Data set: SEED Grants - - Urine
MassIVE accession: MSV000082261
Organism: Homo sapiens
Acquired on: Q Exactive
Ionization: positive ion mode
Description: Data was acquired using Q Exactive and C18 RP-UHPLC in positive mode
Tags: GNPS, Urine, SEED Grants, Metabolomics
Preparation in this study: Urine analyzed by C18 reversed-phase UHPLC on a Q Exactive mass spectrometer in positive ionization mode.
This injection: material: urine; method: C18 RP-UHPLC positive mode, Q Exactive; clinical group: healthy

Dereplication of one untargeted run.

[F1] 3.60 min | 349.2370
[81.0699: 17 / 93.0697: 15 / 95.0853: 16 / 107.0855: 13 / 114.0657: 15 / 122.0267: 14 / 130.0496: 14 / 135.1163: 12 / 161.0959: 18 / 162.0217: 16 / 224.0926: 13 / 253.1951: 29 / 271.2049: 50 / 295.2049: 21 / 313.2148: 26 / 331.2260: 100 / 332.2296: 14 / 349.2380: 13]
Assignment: The ion is C21H33O4+. Likely class: Steroids and steroid derivatives.
Peak assignments: 81.0699 C6H9+; 93.0697 C7H9+; 95.0853 C7H11+; 107.0855 C8H11+; 135.1163 C10H15+; 161.0959 C11H13O+; 253.1951 C19H25+ loss of C2H8O4; 271.2049 C19H27O+ loss of C2H6O3; 295.2049 C21H27O+ loss of 3 H2O; 313.2148 C21H29O2+ loss of 2 H2O; 331.2260 C21H31O3+ loss of H2O; 349.2380 C21H33O4+ (precursor)

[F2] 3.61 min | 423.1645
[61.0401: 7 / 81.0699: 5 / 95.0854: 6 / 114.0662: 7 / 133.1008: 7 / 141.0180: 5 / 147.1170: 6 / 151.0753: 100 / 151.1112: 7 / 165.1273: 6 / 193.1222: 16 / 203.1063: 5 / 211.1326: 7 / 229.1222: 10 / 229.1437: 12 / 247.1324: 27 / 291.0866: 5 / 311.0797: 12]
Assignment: The ion is C21H27O9+.
Peak assignments: 81.0699 C6H9+; 95.0854 C7H11+; 133.1008 C10H13+; 141.0180 C6H5O4+; 147.1170 C11H15+; 151.0753 C9H11O2+; 151.1112 C10H15O+; 165.1273 C11H17O+; 193.1222 C12H17O2+; 203.1063 C13H15O2+; 211.1326 C12H19O3+; 229.1222 C15H17O2+; 229.1437 C12H21O4+; 247.1324 C15H19O3+; 291.0866 C15H15O6+

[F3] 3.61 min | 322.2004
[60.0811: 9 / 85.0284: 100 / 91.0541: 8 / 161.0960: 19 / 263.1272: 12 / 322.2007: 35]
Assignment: The ion is C18H28NO4+. Likely class: Fatty Acyls.
Peak assignments: 60.0811 C3H10N+; 85.0284 C4H5O2+; 91.0541 C7H7+; 161.0960 C11H13O+; 263.1272 C15H19O4+ loss of C3H9N; 322.2007 C18H28NO4+ (precursor)

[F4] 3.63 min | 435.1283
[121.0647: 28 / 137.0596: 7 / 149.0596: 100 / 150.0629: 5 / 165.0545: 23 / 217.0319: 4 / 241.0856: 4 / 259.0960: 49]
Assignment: Likely formula C21H22O10 ([M+H]+, ion C21H23O10+).
Peak assignments: 121.0647 C8H9O+; 137.0596 C8H9O2+; 149.0596 C9H9O2+; 165.0545 C9H9O3+; 241.0856 C15H13O3+; 259.0960 C15H15O4+
Candidates for C21H22O10 [M+H]+, with the chance of each: CC(C(=O)c1ccc(OC2OC(C(=O)O)C(O)C(O)C2O)cc1O)c1ccc(O)cc1: 0.23; something else: 0.77

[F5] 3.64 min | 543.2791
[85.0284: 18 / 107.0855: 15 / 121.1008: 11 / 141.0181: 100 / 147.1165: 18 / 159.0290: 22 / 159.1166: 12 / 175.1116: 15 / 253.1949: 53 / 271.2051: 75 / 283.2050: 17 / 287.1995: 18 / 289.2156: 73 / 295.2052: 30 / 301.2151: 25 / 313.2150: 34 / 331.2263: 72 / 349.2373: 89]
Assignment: Likely formula C27H42O11 ([M+H]+, ion C27H43O11+). Likely class: Steroids and steroid derivatives.
Peak assignments: 85.0284 C4H5O2+; 107.0855 C8H11+; 121.1008 C9H13+; 141.0181 C6H5O4+; 147.1165 C11H15+; 159.0290 C6H7O5+; 159.1166 C12H15+; 175.1116 C12H15O+; 253.1949 C19H25+; 271.2051 C19H27O+; 283.2050 C20H27O+; 287.1995 C19H27O2+; 289.2156 C19H29O2+; 295.2052 C21H27O+; 301.2151 C20H29O2+; 313.2150 C21H29O2+; 331.2263 C21H31O3+; 349.2373 C21H33O4+
Candidates for C27H42O11 [M+H]+, with the chance of each: CC12CCC(OC3OC(C(=O)O)C(O)C(O)C3O)CC1CCC1C2C(=O)CC2(C)C1CCC2(O)C(O)CO: 0.16; Cortolone-3-glucuronide, CC12CC(OC3OC(C(=O)O)C(O)C(O)C3O)CCC1CCC1C2C(=O)CC2(C)C1CCC2(O)C(O)CO: 0.07; CC12CCC(O)CC1CCC1C2C(O)CC2(C)C1CCC2(O)C(=O)COC1OC(C(=O)O)C(O)C(O)C1O: 0.04; something else: 0.73

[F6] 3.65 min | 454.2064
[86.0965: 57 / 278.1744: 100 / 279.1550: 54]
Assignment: Likely formula C22H31NO9 ([M+H]+, ion C22H32NO9+). Likely class: Organooxygen compounds.
Peak assignments: 86.0965 C5H12N+; 278.1744 C16H24NO3+
Candidates for C22H31NO9 [M+H]+, with the chance of each: O=C(O)C1OC(Oc2cc(CCCCC(=O)N3CCCCC3)ccc2O)C(O)C(O)C1O (in silico): 0.09; O=C(O)C1OC(Oc2ccc(CCCCC(=O)N3CCCCC3)cc2O)C(O)C(O)C1O (in silico): 0.07; something else: 0.84

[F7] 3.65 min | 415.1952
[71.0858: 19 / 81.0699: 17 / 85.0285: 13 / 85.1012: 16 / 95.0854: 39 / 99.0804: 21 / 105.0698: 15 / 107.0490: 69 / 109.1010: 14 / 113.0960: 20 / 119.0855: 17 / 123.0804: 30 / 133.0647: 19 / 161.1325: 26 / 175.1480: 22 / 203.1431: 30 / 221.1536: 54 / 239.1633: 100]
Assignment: The ion is C20H31O9+.
Peak assignments: 71.0858 C5H11+; 81.0699 C6H9+; 85.0285 C4H5O2+; 85.1012 C6H13+; 95.0854 C7H11+; 99.0804 C6H11O+; 105.0698 C8H9+; 107.0490 C7H7O+; 109.1010 C8H13+; 113.0960 C7H13O+; 119.0855 C9H11+; 123.0804 C8H11O+; 133.0647 C9H9O+; 161.1325 C12H17+; 175.1480 C13H19+; 203.1431 C14H19O+; 221.1536 C14H21O2+; 239.1633 C14H23O3+

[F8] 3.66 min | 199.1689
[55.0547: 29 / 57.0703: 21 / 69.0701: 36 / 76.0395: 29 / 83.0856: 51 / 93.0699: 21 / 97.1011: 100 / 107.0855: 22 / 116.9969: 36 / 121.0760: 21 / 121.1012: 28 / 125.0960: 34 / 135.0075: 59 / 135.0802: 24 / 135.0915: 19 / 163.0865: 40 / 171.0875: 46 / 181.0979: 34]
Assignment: Likely formula C12H22O2 ([M+H]+, ion C12H23O2+).
Peak assignments: 55.0547 C4H7+; 57.0703 C4H9+; 69.0701 C5H9+; 83.0856 C6H11+; 93.0699 C7H9+; 97.1011 C7H13+; 107.0855 C8H11+ loss of C4H12O2; 121.1012 C9H13+ loss of C3H10O2; 125.0960 C8H13O+ loss of C4H10O

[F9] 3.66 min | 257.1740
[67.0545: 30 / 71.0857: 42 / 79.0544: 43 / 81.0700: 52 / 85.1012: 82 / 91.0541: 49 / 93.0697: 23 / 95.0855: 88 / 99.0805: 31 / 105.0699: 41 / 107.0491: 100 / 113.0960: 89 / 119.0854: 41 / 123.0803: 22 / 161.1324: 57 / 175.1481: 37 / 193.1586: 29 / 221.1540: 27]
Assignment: Likely formula C14H24O4 ([M+H]+, ion C14H25O4+).
Peak assignments: 67.0545 C5H7+; 71.0857 C5H11+; 79.0544 C6H7+; 81.0700 C6H9+; 85.1012 C6H13+; 91.0541 C7H7+; 93.0697 C7H9+; 95.0855 C7H11+; 99.0805 C6H11O+; 105.0699 C8H9+; 107.0491 C7H7O+; 113.0960 C7H13O+; 119.0854 C9H11+; 123.0803 C8H11O+; 161.1324 C12H17+ loss of C2H8O4; 175.1481 C13H19+ loss of CH6O4; 193.1586 C13H21O+ loss of CH2O2 + H2O; 221.1540 C14H21O2+ loss of 2 H2O

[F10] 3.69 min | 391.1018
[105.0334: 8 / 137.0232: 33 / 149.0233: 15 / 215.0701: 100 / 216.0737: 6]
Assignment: The ion is C19H19O9+. Likely class: Organooxygen compounds.
Peak assignments: 105.0334 C7H5O+; 137.0232 C7H5O3+; 149.0233 C8H5O3+; 215.0701 C13H11O3+

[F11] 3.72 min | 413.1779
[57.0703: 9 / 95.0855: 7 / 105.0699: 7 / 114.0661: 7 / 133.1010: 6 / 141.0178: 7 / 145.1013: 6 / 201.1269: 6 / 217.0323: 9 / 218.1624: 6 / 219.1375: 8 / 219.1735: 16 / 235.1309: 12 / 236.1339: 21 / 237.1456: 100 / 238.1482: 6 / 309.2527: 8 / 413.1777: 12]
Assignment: Likely formula C18H30O9 ([M+Na]+, ion C18H30NaO9+). Another ion of the same compound would help confirm this.
Peak assignments: 57.0703 C4H9+; 95.0855 C7H11+; 105.0699 C8H9+; 133.1010 C10H13+; 141.0178 C6H5O4+; 145.1013 C11H13+; 201.1269 C14H17O+; 217.0323 C6H10NaO7+; 219.1375 C14H19O2+; 219.1735 C15H23O+; 235.1309 C12H20NaO3+; 237.1456 C12H22NaO3+; 413.1777 C18H30NaO9+ (precursor)

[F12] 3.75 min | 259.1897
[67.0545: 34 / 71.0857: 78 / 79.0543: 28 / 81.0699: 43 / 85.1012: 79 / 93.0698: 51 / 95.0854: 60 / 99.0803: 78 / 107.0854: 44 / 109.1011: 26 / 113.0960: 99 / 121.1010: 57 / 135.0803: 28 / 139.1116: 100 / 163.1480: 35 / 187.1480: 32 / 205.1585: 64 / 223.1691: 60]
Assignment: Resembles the [M+H]+ spectrum of FA 18:1;O2 (m/z 315.2530); the precursor differs by -C4H8. 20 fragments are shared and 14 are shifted. Ion C14H27O4+, neutral C14H26O4. The link is tentative.
Peak assignments: 67.0545 C5H7+; 71.0857 C5H11+; 79.0543 C6H7+; 81.0699 C6H9+; 85.1012 C6H13+; 93.0698 C7H9+; 95.0854 C7H11+; 99.0803 C6H11O+; 107.0854 C8H11+; 109.1011 C8H13+; 113.0960 C7H13O+; 121.1010 C9H13+; 163.1480 C12H19+ loss of C2H8O4; 187.1480 C14H19+ loss of H8O4; 205.1585 C14H21O+ loss of 3 H2O; 223.1691 C14H23O2+ loss of 2 H2O

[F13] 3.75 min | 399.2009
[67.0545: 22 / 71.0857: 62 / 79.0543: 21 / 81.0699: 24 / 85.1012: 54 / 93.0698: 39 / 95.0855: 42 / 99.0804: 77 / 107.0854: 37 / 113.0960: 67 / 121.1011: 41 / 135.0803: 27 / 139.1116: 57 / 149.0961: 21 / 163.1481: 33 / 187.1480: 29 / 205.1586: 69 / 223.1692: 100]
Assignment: The ion is C20H31O8+.
Peak assignments: 67.0545 C5H7+; 71.0857 C5H11+; 79.0543 C6H7+; 81.0699 C6H9+; 85.1012 C6H13+; 93.0698 C7H9+; 95.0855 C7H11+; 99.0804 C6H11O+; 107.0854 C8H11+; 113.0960 C7H13O+; 121.1011 C9H13+; 135.0803 C9H11O+; 139.1116 C9H15O+; 149.0961 C10H13O+; 163.1481 C12H19+; 187.1480 C14H19+; 205.1586 C14H21O+; 223.1692 C14H23O2+

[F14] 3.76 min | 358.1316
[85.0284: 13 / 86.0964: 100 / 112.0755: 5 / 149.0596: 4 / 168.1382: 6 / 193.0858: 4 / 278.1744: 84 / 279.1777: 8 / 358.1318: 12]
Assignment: Likely formula C16H23NO6S ([M+H]+, ion C16H24NO6S+).
Peak assignments: 85.0284 C4H5O2+; 86.0964 C5H12N+; 112.0755 C6H10NO+; 149.0596 C9H9O2+; 168.1382 C10H18NO+; 193.0858 C11H13O3+; 278.1744 C16H24NO3+ loss of SO3; 358.1318 C16H24NO6S+ (precursor)
Candidates for C16H23NO6S [M+H]+, with the chance of each: Desmethyltetrahydropiperine sulfate, O=C(CCCCc1ccc(O)c(OS(=O)(=O)O)c1)N1CCCCC1: 0.50; O=C(CCCCc1ccc(OS(=O)(=O)O)c(O)c1)N1CCCCC1 (in silico): 0.03; something else: 0.47

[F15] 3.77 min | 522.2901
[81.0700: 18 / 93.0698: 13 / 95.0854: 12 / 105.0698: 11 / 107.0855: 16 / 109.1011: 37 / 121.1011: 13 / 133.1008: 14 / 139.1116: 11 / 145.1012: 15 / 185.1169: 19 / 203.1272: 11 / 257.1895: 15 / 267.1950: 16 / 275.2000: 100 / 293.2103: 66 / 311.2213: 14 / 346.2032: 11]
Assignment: Likely formula C24H40O11 ([M+NH4]+, ion C24H44NO11+). Likely class: Fatty Acyls.
Peak assignments: 81.0700 C6H9+; 93.0698 C7H9+; 95.0854 C7H11+; 105.0698 C8H9+; 107.0855 C8H11+; 109.1011 C8H13+; 121.1011 C9H13+; 133.1008 C10H13+; 139.1116 C9H15O+; 145.1012 C11H13+; 185.1169 C10H17O3+; 203.1272 C10H19O4+; 257.1895 C18H25O+; 267.1950 C16H27O3+; 275.2000 C18H27O2+; 293.2103 C18H29O3+; 311.2213 C18H31O4+

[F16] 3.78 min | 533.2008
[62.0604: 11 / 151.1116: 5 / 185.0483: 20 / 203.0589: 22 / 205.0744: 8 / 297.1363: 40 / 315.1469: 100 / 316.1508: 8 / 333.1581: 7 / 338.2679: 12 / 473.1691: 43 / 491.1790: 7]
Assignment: Not annotated.

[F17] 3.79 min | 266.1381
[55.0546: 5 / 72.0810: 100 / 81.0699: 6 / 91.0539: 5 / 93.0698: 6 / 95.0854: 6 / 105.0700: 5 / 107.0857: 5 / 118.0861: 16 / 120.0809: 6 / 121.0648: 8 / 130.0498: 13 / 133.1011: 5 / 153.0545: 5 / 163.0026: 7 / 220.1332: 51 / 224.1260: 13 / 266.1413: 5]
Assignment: The ion is C14H20NO4+. Likely class: Carboxylic acids and derivatives.
Peak assignments: 55.0546 C4H7+; 72.0810 C4H10N+; 81.0699 C6H9+; 91.0539 C7H7+; 93.0698 C7H9+; 95.0854 C7H11+; 105.0700 C8H9+; 107.0857 C8H11+; 118.0861 C5H12NO2+; 120.0809 C8H10N+; 121.0648 C8H9O+; 130.0498 C5H8NO3+; 133.1011 C10H13+; 153.0545 C8H9O3+; 220.1332 C13H18NO2+ loss of CH2O2; 266.1413 C14H20NO4+ (precursor)

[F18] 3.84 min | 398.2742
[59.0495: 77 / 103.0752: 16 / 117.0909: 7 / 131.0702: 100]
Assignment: Likely formula C18H36O8 ([M+NH4]+, ion C18H40NO8+). Likely class: Organooxygen compounds.
Peak assignments: 59.0495 C3H7O+; 103.0752 C5H11O2+; 117.0909 C6H13O2+; 131.0702 C6H11O3+
Candidates for C18H36O8 [M+NH4]+, with the chance of each: CC(O)COC(C)COC(C)COC(C)COC(C)COC(C)C(=O)O (in silico): 0.20; CC(O)COC(C)COC(C)COC(C)C(=O)OC(C)COC(C)CO: 0.03; something else: 0.77

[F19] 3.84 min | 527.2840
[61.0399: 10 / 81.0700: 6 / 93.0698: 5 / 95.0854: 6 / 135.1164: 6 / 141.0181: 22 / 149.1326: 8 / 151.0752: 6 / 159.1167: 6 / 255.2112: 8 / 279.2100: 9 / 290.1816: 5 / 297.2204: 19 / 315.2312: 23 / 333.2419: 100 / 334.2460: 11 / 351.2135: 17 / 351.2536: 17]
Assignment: Likely formula C27H42O10 ([M+H]+, ion C27H43O10+). Likely class: Steroids and steroid derivatives.
Peak assignments: 81.0700 C6H9+; 93.0698 C7H9+; 95.0854 C7H11+; 135.1164 C10H15+; 141.0181 C6H5O4+; 149.1326 C11H17+; 151.0752 C9H11O2+; 159.1167 C12H15+; 255.2112 C19H27+; 279.2100 C21H27+; 297.2204 C21H29O+; 315.2312 C21H31O2+; 333.2419 C21H33O3+; 351.2536 C21H35O4+
Candidates for C27H42O10 [M+H]+, with the chance of each: CC12CC(=O)C3C(CCC4CC(OC5OC(C(=O)O)C(O)C(O)C5O)CCC43C)C1CCC2C(O)CO: 0.08; CC12CCC(O)CC1CCC1C2CCC2(C)C1CCC2(O)C(=O)COC1OC(C(=O)O)C(O)C(O)C1O: 0.04; something else: 0.88

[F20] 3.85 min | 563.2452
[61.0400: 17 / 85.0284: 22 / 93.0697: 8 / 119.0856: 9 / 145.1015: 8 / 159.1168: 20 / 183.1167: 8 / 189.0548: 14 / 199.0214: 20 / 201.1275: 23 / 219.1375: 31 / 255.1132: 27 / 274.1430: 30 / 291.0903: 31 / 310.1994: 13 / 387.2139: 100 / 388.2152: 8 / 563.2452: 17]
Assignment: Likely formula C27H40O11 ([M+Na]+, ion C27H40NaO11+).
Peak assignments: 85.0284 C4H5O2+; 93.0697 C7H9+; 119.0856 C9H11+; 145.1015 C11H13+; 159.1168 C12H15+; 183.1167 C14H15+; 189.0548 C11H9O3+; 199.0214 C6H8NaO6+; 201.1275 C14H17O+; 219.1375 C14H19O2+; 387.2139 C21H32NaO5+; 563.2452 C27H40NaO11+ (precursor)
